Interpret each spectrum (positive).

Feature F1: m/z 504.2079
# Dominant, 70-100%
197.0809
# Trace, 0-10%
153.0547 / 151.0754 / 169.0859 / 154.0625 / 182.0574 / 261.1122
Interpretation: C22H34NO12+; most likely C22H30O12 as [M+NH4]+. No structure assigned. Collision energy 50.
Assigned peaks: 151.0754 = C9H11O2+; 153.0547 = C8H9O3+; 169.0859 = C9H13O3+; 197.0809 = C10H13O4+

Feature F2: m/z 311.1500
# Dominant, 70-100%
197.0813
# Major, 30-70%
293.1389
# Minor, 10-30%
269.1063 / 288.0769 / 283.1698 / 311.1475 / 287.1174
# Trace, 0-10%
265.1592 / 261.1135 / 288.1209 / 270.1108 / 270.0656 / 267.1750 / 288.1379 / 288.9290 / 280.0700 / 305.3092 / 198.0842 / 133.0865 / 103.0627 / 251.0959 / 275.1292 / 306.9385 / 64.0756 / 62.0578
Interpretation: C16H23O6+; most likely C16H22O6 as [M+H]+. No structure assigned. Collision energy 15.
Structure candidates for C16H22O6 [M+H]+, most likely first: COc1c(O)c(C)c(CC=C(C)CCC(=O)O)c(O)c1OC 0.09; COc1c(O)c(C)c2c(c1OC)OC(C)(CCC(=O)O)CC2 0.03; none of these 0.88
Assigned peaks: 197.0813 = C10H13O4+ (loss of C6H10O2); 261.1135 = C15H17O4+ (loss of CH6O2); 293.1389 = C16H21O5+ (loss of H2O); 311.1475 = C16H23O6+ precursor

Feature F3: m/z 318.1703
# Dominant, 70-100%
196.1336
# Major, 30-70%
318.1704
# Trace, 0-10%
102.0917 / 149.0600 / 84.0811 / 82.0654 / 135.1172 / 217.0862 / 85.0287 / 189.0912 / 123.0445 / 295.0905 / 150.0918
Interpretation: Tentative: cocaethylene (C18H23NO4, [M+H]+), CCOC(=O)C1C(OC(=O)c2ccccc2)CC2CCC1N2C, or a close isomer. Belongs to Benzenoids / Benzene and substituted derivatives. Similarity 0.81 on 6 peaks. Collision energy 25.
Assigned peaks: 82.0654 = C5H8N+; 150.0918 = C9H12NO+ (loss of C9H12O3); 196.1336 = C11H18NO2+ (loss of C7H6O2); 318.1704 = C18H24NO4+ precursor

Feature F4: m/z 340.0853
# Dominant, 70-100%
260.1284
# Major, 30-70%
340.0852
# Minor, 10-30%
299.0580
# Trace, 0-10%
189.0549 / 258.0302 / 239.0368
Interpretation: Level 4: C15H17NO6S | [M+H]+. Collision energy 20.
Assigned peaks: 189.0549 = C11H9O3+ (loss of C4H9NO3S); 260.1284 = C15H18NO3+ (loss of SO3); 299.0580 = C13H15O6S+ (loss of C2H3N); 340.0852 = C15H18NO6S+ precursor

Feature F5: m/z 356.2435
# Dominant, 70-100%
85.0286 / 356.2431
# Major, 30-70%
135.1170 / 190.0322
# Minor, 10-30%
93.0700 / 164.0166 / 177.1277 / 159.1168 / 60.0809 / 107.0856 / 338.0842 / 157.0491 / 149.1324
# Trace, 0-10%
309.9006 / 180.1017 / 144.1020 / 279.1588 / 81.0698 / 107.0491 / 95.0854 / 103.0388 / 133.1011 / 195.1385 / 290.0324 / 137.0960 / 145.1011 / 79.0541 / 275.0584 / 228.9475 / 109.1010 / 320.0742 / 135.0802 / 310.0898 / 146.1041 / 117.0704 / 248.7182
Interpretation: Fragments are those of a acylcarnitine. Mass fits CAR 12:2;O, C19H33NO5, as [M+H]+. Collision energy 30.
Assigned peaks: 60.0809 = C3H10N+; 81.0698 = C6H9+; 85.0286 = C4H5O2+; 93.0700 = C7H9+; 95.0854 = C7H11+; 103.0388 = C4H7O3+; 107.0491 = C7H7O+; 107.0856 = C8H11+; 133.1011 = C10H13+; 135.1170 = C10H15+; 137.0960 = C9H13O+; 144.1020 = C7H14NO2+; 149.1324 = C11H17+; 157.0491 = C7H9O4+ (loss of C12H25NO); 159.1168 = C12H15+ (loss of C7H19NO5); 177.1277 = C12H17O+ (loss of C7H17NO4); 180.1017 = C10H14NO2+ (loss of C9H20O3); 195.1385 = C12H19O2+ (loss of C7H15NO3); 279.1588 = C16H23O4+ (loss of C3H11NO); 356.2431 = C19H34NO5+ precursor

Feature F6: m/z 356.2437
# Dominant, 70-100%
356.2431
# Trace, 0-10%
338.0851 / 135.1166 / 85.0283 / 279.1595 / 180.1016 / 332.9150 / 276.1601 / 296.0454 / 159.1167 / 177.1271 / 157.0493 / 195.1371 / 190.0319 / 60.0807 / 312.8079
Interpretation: [M+H]+ of CAR 12:2;O, C19H33NO5 (rule-based lipid annotation). Only the carbons, unsaturation and extra oxygens of the chain are known. Collision energy 15.
Assigned peaks: 60.0807 = C3H10N+; 85.0283 = C4H5O2+; 135.1166 = C10H15+; 157.0493 = C7H9O4+ (loss of C12H25NO); 159.1167 = C12H15+ (loss of C7H19NO5); 177.1271 = C12H17O+ (loss of C7H17NO4); 180.1016 = C10H14NO2+ (loss of C9H20O3); 276.1601 = C16H22NO3+ (loss of C3H12O2); 279.1595 = C16H23O4+ (loss of C3H11NO); 356.2431 = C19H34NO5+ precursor

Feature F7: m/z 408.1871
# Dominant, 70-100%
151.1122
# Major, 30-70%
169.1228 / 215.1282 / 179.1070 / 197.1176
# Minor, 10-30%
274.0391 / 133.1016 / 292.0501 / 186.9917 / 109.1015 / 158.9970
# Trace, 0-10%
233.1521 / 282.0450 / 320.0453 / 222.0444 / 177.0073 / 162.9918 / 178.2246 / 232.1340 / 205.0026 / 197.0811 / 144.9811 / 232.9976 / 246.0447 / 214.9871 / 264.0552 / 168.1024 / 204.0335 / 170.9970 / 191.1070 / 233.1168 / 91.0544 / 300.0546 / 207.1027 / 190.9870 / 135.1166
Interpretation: C17H30NO10+; most likely C17H26O10 as [M+NH4]+. No structure assigned. Collision energy 30.
Assigned peaks: 91.0544 = C7H7+; 109.1015 = C8H13+; 133.1016 = C10H13+; 151.1122 = C10H15O+; 168.1024 = C9H14NO2+; 169.1228 = C10H17O2+; 179.1070 = C11H15O2+; 191.1070 = C12H15O2+; 197.0811 = C10H13O4+; 197.1176 = C11H17O3+; 215.1282 = C11H19O4+ (loss of C6H11NO6); 232.1340 = C14H18NO2+ (loss of C3H12O8); 233.1168 = C14H17O3+ (loss of C3H13NO7)

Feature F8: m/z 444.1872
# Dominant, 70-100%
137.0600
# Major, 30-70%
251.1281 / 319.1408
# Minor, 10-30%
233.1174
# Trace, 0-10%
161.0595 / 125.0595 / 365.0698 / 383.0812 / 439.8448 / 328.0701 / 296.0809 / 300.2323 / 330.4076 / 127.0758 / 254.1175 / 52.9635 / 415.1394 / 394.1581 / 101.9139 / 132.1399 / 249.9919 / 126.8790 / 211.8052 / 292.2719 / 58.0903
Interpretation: C20H30NO10+; most likely C20H26O10 as [M+NH4]+. No structure assigned. Likely class: Organooxygen compounds. Collision energy 20.
Assigned peaks: 125.0595 = C7H9O2+; 137.0600 = C8H9O2+; 161.0595 = C10H9O2+; 233.1174 = C14H17O3+; 251.1281 = C14H19O4+ (loss of C6H11NO6)

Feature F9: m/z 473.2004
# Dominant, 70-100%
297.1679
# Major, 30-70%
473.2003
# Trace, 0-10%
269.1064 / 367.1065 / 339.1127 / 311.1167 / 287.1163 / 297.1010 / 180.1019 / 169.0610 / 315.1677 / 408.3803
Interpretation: The ion is C20H34NaO11+. Collision energy 25.
Assigned peaks: 297.1679 = C14H26NaO5+ (loss of C6H8O6); 473.2003 = C20H34NaO11+ precursor

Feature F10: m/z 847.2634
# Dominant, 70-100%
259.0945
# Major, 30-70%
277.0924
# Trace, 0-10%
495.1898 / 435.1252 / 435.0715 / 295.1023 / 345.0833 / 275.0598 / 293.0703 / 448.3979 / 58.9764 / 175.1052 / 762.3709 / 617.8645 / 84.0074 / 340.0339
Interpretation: C38H48NaO20+; most likely C19H24O10 as [2M+Na]+. No structure assigned. This ion alone may not settle the call. Collision energy 30.
Assigned peaks: 259.0945 = C13H16NaO4+; 277.0924 = C11H17O8+; 295.1023 = C11H19O9+; 435.0715 = C23H15O9+

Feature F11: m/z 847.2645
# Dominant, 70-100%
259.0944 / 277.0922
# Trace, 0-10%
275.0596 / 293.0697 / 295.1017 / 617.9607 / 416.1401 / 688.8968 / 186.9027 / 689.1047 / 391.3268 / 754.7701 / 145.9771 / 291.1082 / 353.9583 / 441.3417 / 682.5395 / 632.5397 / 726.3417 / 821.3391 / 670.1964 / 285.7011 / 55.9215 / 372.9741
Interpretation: C38H48NaO20+; most likely C19H24O10 as [2M+Na]+. No structure assigned. This ion alone may not settle the call. Collision energy 40.
Assigned peaks: 259.0944 = C13H16NaO4+; 277.0922 = C11H17O8+

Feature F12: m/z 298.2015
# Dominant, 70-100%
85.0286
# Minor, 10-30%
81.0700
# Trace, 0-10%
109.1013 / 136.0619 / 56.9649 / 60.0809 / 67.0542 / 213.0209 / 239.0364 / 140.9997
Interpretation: The ion is C16H28NO4+. Likely class: Fatty Acyls. Collision energy 50.
Assigned peaks: 81.0700 = C6H9+; 85.0286 = C4H5O2+; 109.1013 = C8H13+ (loss of C8H15NO4)

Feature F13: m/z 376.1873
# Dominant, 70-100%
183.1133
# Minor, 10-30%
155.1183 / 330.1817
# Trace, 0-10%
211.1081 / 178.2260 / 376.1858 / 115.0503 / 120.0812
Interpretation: Formula only (level 4): C19H25N3O5, [M+H]+. Collision energy 20.
Assigned peaks: 155.1183 = C8H15N2O+; 183.1133 = C9H15N2O2+ (loss of C10H11NO3); 211.1081 = C10H15N2O3+ (loss of C9H11NO2); 330.1817 = C18H24N3O3+ (loss of CH2O2); 376.1858 = C19H26N3O5+ precursor

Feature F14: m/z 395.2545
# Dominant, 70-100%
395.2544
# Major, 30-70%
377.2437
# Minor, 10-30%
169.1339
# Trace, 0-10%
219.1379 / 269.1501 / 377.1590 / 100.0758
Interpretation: C21H35N2O5+; most likely C21H34N2O5 as [M+H]+. No structure assigned. Collision energy 15.
Assigned peaks: 169.1339 = C9H17N2O+; 219.1379 = C14H19O2+ (loss of C7H16N2O3); 377.2437 = C21H33N2O4+ (loss of H2O); 395.2544 = C21H35N2O5+ precursor

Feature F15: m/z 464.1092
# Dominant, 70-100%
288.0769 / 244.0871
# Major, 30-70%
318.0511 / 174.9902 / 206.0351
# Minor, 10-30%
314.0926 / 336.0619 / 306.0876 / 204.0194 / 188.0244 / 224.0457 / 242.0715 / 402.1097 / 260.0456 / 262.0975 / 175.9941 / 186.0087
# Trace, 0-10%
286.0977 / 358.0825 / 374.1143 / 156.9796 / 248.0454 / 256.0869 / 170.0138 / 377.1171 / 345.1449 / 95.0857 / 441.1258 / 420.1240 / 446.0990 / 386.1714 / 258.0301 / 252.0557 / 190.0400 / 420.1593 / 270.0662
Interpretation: Formula only (level 4): ion C23H18N3O8+; adduct uncertain. Collision energy 30.
Assigned peaks: 244.0871 = C16H10N3+; 256.0869 = C17H10N3+; 262.0975 = C16H12N3O+; 286.0977 = C18H12N3O+ (loss of C5H6O7); 288.0769 = C17H10N3O2+ (loss of C6H8O6); 306.0876 = C17H12N3O3+ (loss of C6H6O5); 314.0926 = C19H12N3O2+ (loss of C4H6O6); 336.0619 = C17H10N3O5+ (loss of C6H8O3); 358.0825 = C20H12N3O4+ (loss of C3H6O4); 374.1143 = C21H16N3O4+ (loss of C2H2O4); 402.1097 = C22H16N3O5+ (loss of CH2O3)

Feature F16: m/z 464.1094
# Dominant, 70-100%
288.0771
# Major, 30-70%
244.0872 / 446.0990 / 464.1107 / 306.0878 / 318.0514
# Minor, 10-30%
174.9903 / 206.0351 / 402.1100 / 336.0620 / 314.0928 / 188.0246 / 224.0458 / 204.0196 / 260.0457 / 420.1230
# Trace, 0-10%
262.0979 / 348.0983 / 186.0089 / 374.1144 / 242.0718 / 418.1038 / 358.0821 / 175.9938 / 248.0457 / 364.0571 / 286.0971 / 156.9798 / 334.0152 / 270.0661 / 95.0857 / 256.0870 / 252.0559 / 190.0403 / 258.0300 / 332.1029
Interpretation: The ion is best explained as C23H18N3O8+. Collision energy 25.
Assigned peaks: 244.0872 = C16H10N3+; 262.0979 = C16H12N3O+; 286.0971 = C18H12N3O+ (loss of C5H6O7); 288.0771 = C17H10N3O2+ (loss of C6H8O6); 306.0878 = C17H12N3O3+ (loss of C6H6O5); 314.0928 = C19H12N3O2+ (loss of C4H6O6); 336.0620 = C17H10N3O5+ (loss of C6H8O3); 348.0983 = C19H14N3O4+ (loss of C4H4O4); 358.0821 = C20H12N3O4+ (loss of C3H6O4); 364.0571 = C18H10N3O6+ (loss of C5H8O2); 374.1144 = C21H16N3O4+ (loss of C2H2O4); 402.1100 = C22H16N3O5+ (loss of CH2O3); 418.1038 = C22H16N3O6+ (loss of CH2O2); 446.0990 = C23H16N3O7+ (loss of H2O); 464.1107 = C23H18N3O8+ precursor

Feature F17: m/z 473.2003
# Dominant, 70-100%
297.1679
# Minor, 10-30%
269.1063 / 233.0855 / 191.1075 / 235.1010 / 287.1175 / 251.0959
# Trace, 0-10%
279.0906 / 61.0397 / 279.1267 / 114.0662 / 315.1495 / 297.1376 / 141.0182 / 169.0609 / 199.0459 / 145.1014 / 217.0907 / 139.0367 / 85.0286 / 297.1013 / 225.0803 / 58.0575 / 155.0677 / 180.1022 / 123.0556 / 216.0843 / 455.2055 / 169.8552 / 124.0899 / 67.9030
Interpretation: The ion is C20H34NaO11+. Collision energy 40.
Assigned peaks: 85.0286 = C4H5O2+; 139.0367 = C5H8NaO3+; 141.0182 = C6H5O4+; 145.1014 = C11H13+; 191.1075 = C12H15O2+; 199.0459 = C5H11O8+; 297.1679 = C14H26NaO5+ (loss of C6H8O6)

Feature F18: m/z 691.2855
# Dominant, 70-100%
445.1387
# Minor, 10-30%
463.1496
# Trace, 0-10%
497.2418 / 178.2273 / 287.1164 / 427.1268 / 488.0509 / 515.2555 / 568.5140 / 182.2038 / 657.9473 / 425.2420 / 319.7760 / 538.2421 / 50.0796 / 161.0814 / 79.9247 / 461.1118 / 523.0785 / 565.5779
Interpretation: Precursor ion composition C23H46F3N4O16+; no structure assigned. Collision energy 20.
Assigned peaks: 445.1387 = C11H24F3N4O11+; 463.1496 = C11H26F3N4O12+

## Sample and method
Source given for the study: Homo sapiens
Dataset: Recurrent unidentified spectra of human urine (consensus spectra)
